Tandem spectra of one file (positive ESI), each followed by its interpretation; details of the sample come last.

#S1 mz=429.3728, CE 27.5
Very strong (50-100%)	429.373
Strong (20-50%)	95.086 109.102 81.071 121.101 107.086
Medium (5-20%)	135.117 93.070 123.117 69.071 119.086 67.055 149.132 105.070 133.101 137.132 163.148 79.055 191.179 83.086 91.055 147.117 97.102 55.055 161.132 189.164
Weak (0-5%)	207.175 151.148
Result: Fragment formulas: 135.117 C10H15+, 121.101 C9H13+, 109.102 C8H13+, 107.086 C8H11+, 95.086 C7H11+, 81.071 C6H9+. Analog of Allobetulin (CC1(C)CCC23CCC4(C)C(CCC5C6(C)CCC(O)C(C)(C)C6CCC54C)C2C1OC3); mass difference -14.0157, -CH2. Ion C29H49O2+, neutral C29H48O2. Most simply one CH2 fewer (demethylated form or lower homolog), position undetermined. The formula is firmer than the structure.

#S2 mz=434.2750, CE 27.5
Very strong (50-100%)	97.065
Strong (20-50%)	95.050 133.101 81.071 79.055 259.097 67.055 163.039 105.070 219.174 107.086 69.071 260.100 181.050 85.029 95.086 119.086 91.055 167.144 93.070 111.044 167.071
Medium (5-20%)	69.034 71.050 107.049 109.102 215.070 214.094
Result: Likely formula C21H36O8 ([M+NH4]+, ion C21H40NO8+).

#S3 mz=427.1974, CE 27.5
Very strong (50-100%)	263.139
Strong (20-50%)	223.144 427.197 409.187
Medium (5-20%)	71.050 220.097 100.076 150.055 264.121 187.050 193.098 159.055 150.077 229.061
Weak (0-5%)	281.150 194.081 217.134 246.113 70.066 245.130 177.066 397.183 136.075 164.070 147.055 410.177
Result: Fragments: 409.187 C22H25N4O4+, 263.139 C14H19N2O3+, 223.144 C12H19N2O2+, 71.050 C4H7O+. Likely formula C22H26N4O5 ([M+H]+, ion C22H27N4O5+).

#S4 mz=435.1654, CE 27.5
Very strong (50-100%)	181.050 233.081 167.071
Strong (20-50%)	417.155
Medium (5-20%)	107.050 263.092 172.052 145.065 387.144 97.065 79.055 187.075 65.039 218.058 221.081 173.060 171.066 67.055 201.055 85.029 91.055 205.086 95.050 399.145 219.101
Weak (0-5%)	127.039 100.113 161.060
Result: Assigned ions: 233.081 C13H13O4+, 181.050 C9H9O4+, 167.071 C9H11O3+. Likely formula C22H26O9 ([M+H]+, ion C22H27O9+). Likely class: Furanoid lignans.
Chance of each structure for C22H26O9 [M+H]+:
Ciwujiatone, COc1cc(C(=O)C2COC(c3cc(OC)c(O)c(OC)c3)C2CO)cc(OC)c1O, p=0.45
not listed, p=0.55

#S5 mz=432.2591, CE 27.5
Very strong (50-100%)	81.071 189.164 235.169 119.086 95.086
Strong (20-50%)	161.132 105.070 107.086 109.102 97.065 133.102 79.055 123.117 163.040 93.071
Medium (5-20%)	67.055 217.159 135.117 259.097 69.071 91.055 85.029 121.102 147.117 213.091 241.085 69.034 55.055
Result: Assigned ions: 235.169 C15H23O2+, 189.164 C14H21+, 119.086 C9H11+, 81.071 C6H9+. Likely formula C21H34O8 ([M+NH4]+, ion C21H38NO8+). Likely class: Prenol lipids.

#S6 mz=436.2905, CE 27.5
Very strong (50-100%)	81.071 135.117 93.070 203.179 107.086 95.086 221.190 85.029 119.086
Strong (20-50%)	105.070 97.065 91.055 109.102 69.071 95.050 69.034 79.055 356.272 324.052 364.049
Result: Assigned ions: 135.117 C10H15+, 93.070 C7H9+, 81.071 C6H9+. Likely formula C21H38O8 ([M+NH4]+, ion C21H42NO8+).

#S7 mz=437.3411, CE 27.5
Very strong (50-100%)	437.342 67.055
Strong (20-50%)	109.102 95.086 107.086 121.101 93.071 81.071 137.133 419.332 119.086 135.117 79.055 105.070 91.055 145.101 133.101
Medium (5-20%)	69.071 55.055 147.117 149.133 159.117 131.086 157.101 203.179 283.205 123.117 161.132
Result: Fragment formulas: 109.102 C8H13+, 67.055 C5H7+. The ion is C30H45O2+.

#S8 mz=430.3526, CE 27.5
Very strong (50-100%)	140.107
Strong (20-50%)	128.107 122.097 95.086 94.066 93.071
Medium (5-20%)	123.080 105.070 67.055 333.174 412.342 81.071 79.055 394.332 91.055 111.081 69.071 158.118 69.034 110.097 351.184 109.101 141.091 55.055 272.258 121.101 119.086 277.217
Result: Best ion formula, uncertain: C24H48NO5+.

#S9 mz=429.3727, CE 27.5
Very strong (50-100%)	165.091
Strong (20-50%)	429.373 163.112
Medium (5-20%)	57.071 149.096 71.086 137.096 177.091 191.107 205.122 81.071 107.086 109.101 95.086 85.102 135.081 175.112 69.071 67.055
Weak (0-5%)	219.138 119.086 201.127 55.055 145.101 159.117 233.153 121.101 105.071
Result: Main product ions: 165.091 C10H13O2+, 163.112 C11H15O+, 149.096 C10H13O+, 57.071 C4H9+. The ion is C29H49O2+. Likely class: Prenol lipids.

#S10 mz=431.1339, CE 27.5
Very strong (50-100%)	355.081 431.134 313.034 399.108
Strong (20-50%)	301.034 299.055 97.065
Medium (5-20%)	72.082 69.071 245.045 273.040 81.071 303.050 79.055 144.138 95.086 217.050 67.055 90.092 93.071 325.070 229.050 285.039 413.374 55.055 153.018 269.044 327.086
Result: Fragments: 355.081 C19H15O7+, 313.034 C16H9O7+. The ion is C22H23O9+.

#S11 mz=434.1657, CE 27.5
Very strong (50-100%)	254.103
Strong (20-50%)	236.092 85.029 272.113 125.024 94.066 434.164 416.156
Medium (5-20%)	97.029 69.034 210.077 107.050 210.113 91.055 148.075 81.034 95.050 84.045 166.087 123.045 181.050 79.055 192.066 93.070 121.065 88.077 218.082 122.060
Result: Fragment formulas: 254.103 C12H16NO5+, 236.092 C12H14NO4+, 85.029 C4H5O2+. The ion is C18H28NO11+.

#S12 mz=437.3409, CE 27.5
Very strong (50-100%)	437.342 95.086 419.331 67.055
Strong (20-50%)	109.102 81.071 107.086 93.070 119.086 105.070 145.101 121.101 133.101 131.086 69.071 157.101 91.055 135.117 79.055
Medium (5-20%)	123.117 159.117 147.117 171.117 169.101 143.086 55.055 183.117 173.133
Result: Peaks explained: 419.331 C30H43O+, 109.102 C8H13+, 107.086 C8H11+, 95.086 C7H11+, 81.071 C6H9+, 67.055 C5H7+. The ion is C30H45O2+.
Chance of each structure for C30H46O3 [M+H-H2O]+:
Seocalcitol, C=C1C(=CC=C2CCCC3(C)C2CCC3C(C)C=CC=CC(O)(CC)CC)CC(O)CC1O, p=0.14
not listed, p=0.86

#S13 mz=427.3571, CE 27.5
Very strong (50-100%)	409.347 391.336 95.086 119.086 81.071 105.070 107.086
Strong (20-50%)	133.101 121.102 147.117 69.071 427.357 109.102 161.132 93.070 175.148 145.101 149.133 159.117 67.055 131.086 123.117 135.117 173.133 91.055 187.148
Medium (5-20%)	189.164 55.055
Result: Assigned ions: 409.347 C29H45O+, 391.336 C29H43+, 119.086 C9H11+, 95.086 C7H11+. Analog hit: Allobetulin | CC1(C)CCC23CCC4(C)C(CCC5C6(C)CCC(O)C(C)(C)C6CCC54C)C2C1OC3 | [M+H]+ | delta -16.0313 | -CH4. So [M+H]+ of C29H46O2. Treat the relationship as a lead only.

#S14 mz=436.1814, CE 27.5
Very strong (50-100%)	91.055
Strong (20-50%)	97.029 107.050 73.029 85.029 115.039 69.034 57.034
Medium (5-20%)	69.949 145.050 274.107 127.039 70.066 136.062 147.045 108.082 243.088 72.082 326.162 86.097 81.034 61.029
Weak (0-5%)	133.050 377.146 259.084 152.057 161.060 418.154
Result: Fragment formulas: 115.039 C5H7O3+, 107.050 C7H7O+, 97.029 C5H5O2+, 91.055 C7H7+, 85.029 C4H5O2+, 73.029 C3H5O2+. Likely formula C18H26O11 ([M+NH4]+, ion C18H30NO11+).
Chance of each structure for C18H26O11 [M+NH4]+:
OC(OC1OC(COC2OCC(O)C(O)C2O)C(O)C(O)C1O)c1ccccc1 (in silico), p=0.13
Oc1ccc(COC2OC(COC3OCC(O)C(O)C3O)C(O)C(O)C2O)cc1, p=0.05
Oc1cccc(COC2OC(COC3OCC(O)C(O)C3O)C(O)C(O)C2O)c1, p=0.04
OCc1ccc(OC2OC(COC3OCC(O)C(O)C3O)C(O)C(O)C2O)cc1 (in silico), p=0.03
not listed, p=0.75

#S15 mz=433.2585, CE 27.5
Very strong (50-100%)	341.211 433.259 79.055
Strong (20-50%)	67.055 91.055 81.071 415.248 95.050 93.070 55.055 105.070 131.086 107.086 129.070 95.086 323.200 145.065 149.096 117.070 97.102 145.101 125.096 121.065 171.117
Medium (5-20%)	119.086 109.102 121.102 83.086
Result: Assigned ions: 341.211 C22H29O3+, 79.055 C6H7+. The ion is C25H37O6+.

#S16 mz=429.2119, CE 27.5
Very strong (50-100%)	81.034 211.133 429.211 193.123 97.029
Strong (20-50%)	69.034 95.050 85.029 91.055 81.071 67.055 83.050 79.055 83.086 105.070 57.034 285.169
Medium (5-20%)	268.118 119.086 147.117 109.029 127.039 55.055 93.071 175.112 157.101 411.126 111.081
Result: Peaks explained: 211.133 C12H19O3+, 81.034 C5H5O+. The ion is C21H33O9+.

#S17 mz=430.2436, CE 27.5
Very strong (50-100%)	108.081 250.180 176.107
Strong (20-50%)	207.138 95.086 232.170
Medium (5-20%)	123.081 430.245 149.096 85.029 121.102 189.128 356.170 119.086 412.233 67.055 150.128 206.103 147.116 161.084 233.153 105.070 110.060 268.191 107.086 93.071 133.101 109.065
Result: Fragments: 250.180 C15H24NO2+, 232.170 C15H22NO+, 207.138 C13H19O2+, 176.107 C11H14NO+, 108.081 C7H10N+, 95.086 C7H11+. The ion is C21H36NO8+.

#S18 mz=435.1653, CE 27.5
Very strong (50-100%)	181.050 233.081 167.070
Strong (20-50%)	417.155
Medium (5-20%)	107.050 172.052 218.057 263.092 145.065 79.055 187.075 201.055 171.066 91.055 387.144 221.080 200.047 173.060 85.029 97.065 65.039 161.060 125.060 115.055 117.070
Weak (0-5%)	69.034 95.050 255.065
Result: Assigned ions: 233.081 C13H13O4+, 181.050 C9H9O4+. Likely formula C22H26O9 ([M+H]+, ion C22H27O9+). Likely class: Furanoid lignans.
Chance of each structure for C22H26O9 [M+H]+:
Ciwujiatone, COc1cc(C(=O)C2COC(c3cc(OC)c(O)c(OC)c3)C2CO)cc(OC)c1O, p=0.45
not listed, p=0.55

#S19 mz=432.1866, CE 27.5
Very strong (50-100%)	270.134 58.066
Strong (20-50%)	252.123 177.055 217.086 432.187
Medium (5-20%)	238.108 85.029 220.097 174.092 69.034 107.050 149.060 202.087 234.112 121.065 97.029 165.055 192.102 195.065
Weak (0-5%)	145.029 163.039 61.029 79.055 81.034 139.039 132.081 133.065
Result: Likely formula C19H29NO10 ([M+H]+, ion C19H30NO10+).

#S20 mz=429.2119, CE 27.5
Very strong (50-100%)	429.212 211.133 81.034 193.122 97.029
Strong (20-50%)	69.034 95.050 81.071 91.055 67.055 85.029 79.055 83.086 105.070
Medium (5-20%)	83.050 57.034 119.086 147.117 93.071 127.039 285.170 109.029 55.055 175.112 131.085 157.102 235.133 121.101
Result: Peaks explained: 211.133 C12H19O3+, 193.122 C12H17O2+, 81.034 C5H5O+. Ion C21H33O9+; neutral C21H32O9, RDBE 6; structure open.

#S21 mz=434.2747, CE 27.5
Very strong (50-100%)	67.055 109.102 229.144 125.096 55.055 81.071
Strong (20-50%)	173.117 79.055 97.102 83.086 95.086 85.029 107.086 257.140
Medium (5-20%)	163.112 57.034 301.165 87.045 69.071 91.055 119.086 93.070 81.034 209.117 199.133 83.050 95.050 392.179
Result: Fragment formulas: 109.102 C8H13+, 67.055 C5H7+. Likely formula C21H36O8 ([M+NH4]+, ion C21H40NO8+).

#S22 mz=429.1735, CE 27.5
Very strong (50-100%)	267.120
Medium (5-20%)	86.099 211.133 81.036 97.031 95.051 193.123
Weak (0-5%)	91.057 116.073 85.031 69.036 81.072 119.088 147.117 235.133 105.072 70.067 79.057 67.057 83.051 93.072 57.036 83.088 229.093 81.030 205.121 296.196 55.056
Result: No confident match or formula.

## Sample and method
Species named by the depositors: Hydrangea macrophylla
MS platform: Q Exactive
Study: Reference metabolome of Hydrangea macrophylla, several tissues, redundant spectra removed
